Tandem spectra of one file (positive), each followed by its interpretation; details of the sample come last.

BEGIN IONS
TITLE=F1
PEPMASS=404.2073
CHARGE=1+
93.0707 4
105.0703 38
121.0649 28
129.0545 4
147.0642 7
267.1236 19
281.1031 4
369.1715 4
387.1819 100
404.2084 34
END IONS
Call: Likely formula C22H26O6 ([M+NH4]+, ion C22H30NO6+). Elutes at 30 s.
Peaks: 404.2084 C22H30NO6+ precursor; 387.1819 C22H27O6+ loss of NH3; 369.1715 C22H25O5+ loss of H2O + NH3; 281.1031 C14H17O6+; 267.1236 C14H19O5+; 147.0642 C6H11O4+; 129.0545 C6H9O3+; 121.0649 C8H9O+; 105.0703 C8H9+
Ranked candidates for C22H26O6 [M+NH4]+: Cc1ccc(C2OC3COC(c4ccc(C)cc4)OC3C(C(O)CO)O2)cc1 (0.47); Cc1cccc(C2OC3COC(c4cccc(C)c4)OC3C(C(O)CO)O2)c1 (0.06); Cc1ccccc1C1OC2COC(c3ccccc3C)OC2C(C(O)CO)O1 (0.05); Cc1ccc(C2OCC(C3OC(c4ccc(C)cc4)OC3C(O)CO)O2)cc1 (0.04); something else (0.38)

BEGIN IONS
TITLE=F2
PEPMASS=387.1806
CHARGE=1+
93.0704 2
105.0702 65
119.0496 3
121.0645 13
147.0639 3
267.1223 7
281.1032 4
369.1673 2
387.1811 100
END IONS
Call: The ion is C22H27O6+. Elutes at 40 s.
Peaks: 387.1811 C22H27O6+ precursor; 281.1032 C14H17O6+; 267.1223 C14H19O5+; 147.0639 C6H11O4+; 121.0645 C8H9O+; 105.0702 C8H9+

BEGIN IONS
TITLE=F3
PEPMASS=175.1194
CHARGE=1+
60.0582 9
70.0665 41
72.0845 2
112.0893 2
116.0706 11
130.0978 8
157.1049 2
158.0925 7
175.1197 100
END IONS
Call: C6H14N4O2, seen as [M+H]+. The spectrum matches Arginine, N=C(N)NCCCC(N)C(=O)O (MSI level 2). Regioisomers cannot be ruled out by MS2. Elutes at 49 s.
Peaks: 175.1197 C6H15N4O2+ precursor; 158.0925 C6H12N3O2+ loss of NH3; 130.0978 C5H12N3O+ loss of CH3NO; 116.0706 C5H10NO2+ from *CCCC(N)C(=O)O; 70.0665 C4H8N+

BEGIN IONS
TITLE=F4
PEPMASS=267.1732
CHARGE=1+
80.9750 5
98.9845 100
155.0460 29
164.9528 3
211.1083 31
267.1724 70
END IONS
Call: C12H27O4P, seen as [M+H]+; assigned to Tributyl phosphate, CCCCOP(=O)(OCCCC)OCCCC. Elutes at 67 s.
Peaks: 267.1724 C12H28O4P+ precursor; 211.1083 C8H20O4P+ from *OP(=O)(OCCCC)OCCCC; 155.0460 C4H12O4P+; 98.9845 H4O4P+; 80.9750 H2O3P+
Ranked candidates for C12H27O4P [M+H]+: Tributyl phosphate, CCCCOP(=O)(OCCCC)OCCCC (0.92); something else (0.08)

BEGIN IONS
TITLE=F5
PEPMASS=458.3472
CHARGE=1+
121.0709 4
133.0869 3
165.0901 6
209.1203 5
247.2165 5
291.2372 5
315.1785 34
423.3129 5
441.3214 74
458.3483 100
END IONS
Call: Likely formula C25H44O6 ([M+NH4]+, ion C25H48NO6+). Elutes at 90 s.
Peaks: 458.3483 C25H48NO6+ precursor; 441.3214 C25H45O6+ loss of NH3; 423.3129 C25H43O5+ loss of H2O + NH3; 315.1785 C16H27O6+; 165.0901 C10H13O2+
Ranked candidates for C25H44O6 [M+NH4]+: CCCCCCC(C)(C)c1ccc(OCCOCCOCCOCCOCCO)cc1 (0.50); CCCCCCCCCc1ccc(OCCOCCOCCOCCOCCO)cc1 (0.06); CCC(C)CCC(CC)c1ccc(OCCOCCOCCOCCOCCO)cc1 (0.04); CCCCCC(C)(CC)c1ccc(OCCOCCOCCOCCOCCO)cc1 (0.04); something else (0.36)

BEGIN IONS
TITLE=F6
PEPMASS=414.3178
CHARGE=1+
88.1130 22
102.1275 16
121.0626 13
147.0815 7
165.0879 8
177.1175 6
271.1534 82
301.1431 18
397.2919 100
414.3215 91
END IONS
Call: The ion is C23H44NO5+. Elutes at 96 s.
Peaks: 414.3215 C23H44NO5+ precursor; 397.2919 C23H41O5+ loss of NH3; 271.1534 C14H23O5+; 147.0815 C10H11O+

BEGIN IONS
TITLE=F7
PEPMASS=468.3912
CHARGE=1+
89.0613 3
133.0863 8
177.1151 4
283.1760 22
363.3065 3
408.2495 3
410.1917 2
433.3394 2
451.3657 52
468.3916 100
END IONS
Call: Likely formula C24H50O7 ([M+NH4]+, ion C24H54NO7+). Likely class: Organooxygen compounds. Elutes at 105 s.
Peaks: 468.3916 C24H54NO7+ precursor; 451.3657 C24H51O7+ loss of NH3; 363.3065 C20H43O5+; 283.1760 C12H27O7+
Ranked candidates for C24H50O7 [M+NH4]+: Hexaethylene glycol monododecyl ether, CCCCCCCCCCCCOCCOCCOCCOCCOCCOCCO (0.45); CCCCCCCCCCC(C)OCCOCCOCCOCCOCCOCCO (in silico) (0.04); CCCCCCCC(CCCC)OCCOCCOCCOCCOCCOCCO (0.03); something else (0.48)

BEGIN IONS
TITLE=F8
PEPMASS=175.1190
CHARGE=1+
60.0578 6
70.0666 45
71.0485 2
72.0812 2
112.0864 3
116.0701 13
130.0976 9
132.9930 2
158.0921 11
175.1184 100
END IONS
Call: Arginine, C6H14N4O2, [M+H]+, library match (level 2). SMILES N=C(N)NCCCC(N)C(=O)O. Elutes at 109 s.
Peaks: 175.1184 C6H15N4O2+ precursor; 158.0921 C6H12N3O2+ loss of NH3; 130.0976 C5H12N3O+ loss of CH3NO; 116.0701 C5H10NO2+ from *CCCC(N)C(=O)O; 112.0864 C5H10N3+ loss of CH5NO2; 72.0812 C4H10N+; 71.0485 C4H7O+; 70.0666 C4H8N+

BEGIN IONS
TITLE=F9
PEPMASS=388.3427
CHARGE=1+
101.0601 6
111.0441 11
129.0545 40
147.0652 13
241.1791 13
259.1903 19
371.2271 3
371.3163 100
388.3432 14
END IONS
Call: The ion is C22H46NO4+. Elutes at 217 s.
Peaks: 388.3432 C22H46NO4+ precursor; 371.3163 C22H43O4+ loss of NH3; 259.1903 C14H27O4+; 147.0652 C6H11O4+; 129.0545 C6H9O3+; 111.0441 C6H7O2+; 101.0601 C5H9O2+

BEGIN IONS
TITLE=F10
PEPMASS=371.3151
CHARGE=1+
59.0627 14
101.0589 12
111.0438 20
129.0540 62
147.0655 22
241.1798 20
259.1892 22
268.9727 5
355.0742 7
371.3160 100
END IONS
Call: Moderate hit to Di(2-ethylhexyl) adipate, CCCCC(CC)COC(=O)CCCCC(=O)OCC(CC)CCCC; C22H42O4 as [M+H]+. The formula is firmer than the structure. Elutes at 237 s.
Peaks: 371.3160 C22H43O4+ precursor; 259.1892 C14H27O4+; 241.1798 C14H25O3+; 147.0655 C6H11O4+; 129.0540 C6H9O3+; 111.0438 C6H7O2+; 101.0589 C5H9O2+

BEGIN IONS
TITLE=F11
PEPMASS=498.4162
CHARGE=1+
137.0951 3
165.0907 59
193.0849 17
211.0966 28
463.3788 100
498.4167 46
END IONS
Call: The ion is C29H56NO5+. Elutes at 328 s.
Peaks: 498.4167 C29H56NO5+ precursor; 463.3788 C29H51O4+ loss of H2O + NH3; 211.0966 C11H15O4+; 193.0849 C11H13O3+; 165.0907 C10H13O2+

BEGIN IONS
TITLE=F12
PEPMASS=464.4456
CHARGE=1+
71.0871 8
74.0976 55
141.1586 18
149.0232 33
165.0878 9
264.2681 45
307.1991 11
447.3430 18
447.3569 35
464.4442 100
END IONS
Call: ceramide; Cer 18:1;O2/12:0; C30H59NO3; [M+H-H2O]+. Double-bond positions are not determined. Elutes at 330 s.
Peaks: 464.4442 C30H58NO2+ precursor; 264.2681 C18H34N+; 74.0976 C4H12N+

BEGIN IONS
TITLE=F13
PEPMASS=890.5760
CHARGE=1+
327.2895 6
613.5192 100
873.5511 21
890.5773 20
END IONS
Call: Likely formula C46H81O13P ([M+NH4]+, ion C46H85NO13P+). Likely class: Glycerophospholipids. Elutes at 335 s.
Peaks: 890.5773 C46H85NO13P+ precursor; 873.5511 C46H82O13P+ loss of NH3; 613.5192 C40H69O4+; 327.2895 C20H39O3+

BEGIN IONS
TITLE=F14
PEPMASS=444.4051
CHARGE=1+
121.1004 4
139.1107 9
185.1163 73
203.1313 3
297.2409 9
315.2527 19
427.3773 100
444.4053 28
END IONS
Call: The ion is C26H54NO4+. Elutes at 341 s.
Peaks: 444.4053 C26H54NO4+ precursor; 427.3773 C26H51O4+ loss of NH3; 315.2527 C18H35O4+; 185.1163 C10H17O3+; 139.1107 C9H15O+; 121.1004 C9H13+

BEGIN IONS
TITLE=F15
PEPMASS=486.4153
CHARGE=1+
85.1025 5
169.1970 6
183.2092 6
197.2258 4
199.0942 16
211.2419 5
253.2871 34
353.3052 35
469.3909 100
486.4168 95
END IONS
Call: Likely formula C28H52O5 ([M+NH4]+, ion C28H56NO5+). Elutes at 349 s.
Peaks: 486.4168 C28H56NO5+ precursor; 469.3909 C28H53O5+ loss of NH3; 353.3052 C22H41O3+; 253.2871 C18H37+; 211.2419 C15H31+; 199.0942 C10H15O4+; 183.2092 C13H27+; 85.1025 C6H13+

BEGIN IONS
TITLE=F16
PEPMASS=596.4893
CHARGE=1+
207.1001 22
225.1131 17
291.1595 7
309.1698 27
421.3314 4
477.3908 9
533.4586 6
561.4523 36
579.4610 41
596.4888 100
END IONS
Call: Tentative composition C35H66NO6+. Elutes at 383 s.
Peaks: 596.4888 C35H66NO6+ precursor; 579.4610 C35H63O6+ loss of NH3; 561.4523 C35H61O5+ loss of H2O + NH3; 533.4586 C34H61O4+ loss of CH5NO2; 477.3908 C30H53O4+; 421.3314 C26H45O4+; 309.1698 C17H25O5+; 291.1595 C17H23O4+; 225.1131 C12H17O4+; 207.1001 C12H15O3+

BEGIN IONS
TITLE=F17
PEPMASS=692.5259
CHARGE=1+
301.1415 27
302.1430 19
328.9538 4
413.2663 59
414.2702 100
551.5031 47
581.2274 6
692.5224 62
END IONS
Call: Fragments are those of a phosphatidylethanolamine. Mass fits PE 32:0, C37H74NO8P, as [M+H]+. Only the total of carbons and double bonds is known. Elutes at 404 s.
Peaks: 692.5224 C37H75NO8P+ precursor; 551.5031 C35H67O4+; 413.2663 C19H42O7P+

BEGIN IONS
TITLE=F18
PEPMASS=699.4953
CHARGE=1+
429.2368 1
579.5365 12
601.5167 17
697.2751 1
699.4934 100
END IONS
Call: Likely formula C37H73O8P ([M+Na]+, ion C37H73NaO8P+). Elutes at 407 s.
Peaks: 699.4934 C37H73NaO8P+ precursor; 601.5167 C37H70NaO4+ loss of H3PO4; 579.5365 C35H72NaO4+

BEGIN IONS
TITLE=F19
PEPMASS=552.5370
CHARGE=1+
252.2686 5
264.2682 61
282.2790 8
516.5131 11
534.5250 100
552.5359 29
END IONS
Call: Lipid: Cer 18:1;O2/17:0 (C35H69NO3, [M+H]+). Elutes at 424 s.
Peaks: 552.5359 C35H70NO3+ precursor; 534.5250 C35H68NO2+ loss of H2O; 516.5131 C35H66NO+ loss of 2 H2O; 282.2790 C18H36NO+; 264.2682 C18H34N+; 252.2686 C17H34N+

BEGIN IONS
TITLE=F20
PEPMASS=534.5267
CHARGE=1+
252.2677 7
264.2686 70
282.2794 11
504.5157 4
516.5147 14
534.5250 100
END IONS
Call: The ion is C35H68NO2+. Likely class: Sphingolipids. Elutes at 427 s.
Peaks: 534.5250 C35H68NO2+ precursor; 516.5147 C35H66NO+ loss of H2O; 504.5157 C34H66NO+ loss of CH2O; 282.2794 C18H36NO+; 264.2686 C18H34N+; 252.2677 C17H34N+

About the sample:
Sample origin: Mus musculus
Material: lipid standards
Strain: C57BL/6
Run type: standard
Project: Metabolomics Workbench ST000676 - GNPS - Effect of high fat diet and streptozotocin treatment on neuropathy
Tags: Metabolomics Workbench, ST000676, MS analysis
